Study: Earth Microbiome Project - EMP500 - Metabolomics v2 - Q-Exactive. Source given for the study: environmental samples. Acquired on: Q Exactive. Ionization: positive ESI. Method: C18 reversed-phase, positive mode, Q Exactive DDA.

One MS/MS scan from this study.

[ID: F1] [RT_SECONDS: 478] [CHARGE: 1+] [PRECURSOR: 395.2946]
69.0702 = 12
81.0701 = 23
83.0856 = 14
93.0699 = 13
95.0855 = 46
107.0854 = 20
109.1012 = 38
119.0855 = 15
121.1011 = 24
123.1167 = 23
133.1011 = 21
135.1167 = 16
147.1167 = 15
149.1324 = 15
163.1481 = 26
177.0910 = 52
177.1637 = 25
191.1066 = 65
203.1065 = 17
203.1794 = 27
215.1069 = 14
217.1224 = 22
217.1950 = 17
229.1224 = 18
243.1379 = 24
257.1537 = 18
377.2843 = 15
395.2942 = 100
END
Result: Ion formula C27H39O2+; adduct and structure open.
Peak assignments: 395.2942: precursor; 377.2843: C27H37O+; 257.1537: C17H21O2+; 243.1379: C16H19O2+; 229.1224: C15H17O2+; 217.1950: C16H25+; 217.1224: C14H17O2+; 215.1069: C14H15O2+; 203.1794: C15H23+; 203.1065: C13H15O2+; 191.1066: C12H15O2+; 177.1637: C13H21+; 177.0910: C11H13O2+; 163.1481: C12H19+; 149.1324: C11H17+; 147.1167: C11H15+; 119.0855: C9H11+; 109.1012: C8H13+; 107.0854: C8H11+; 95.0855: C7H11+; 93.0699: C7H9+; 83.0856: C6H11+; 81.0701: C6H9+; 69.0702: C5H9+
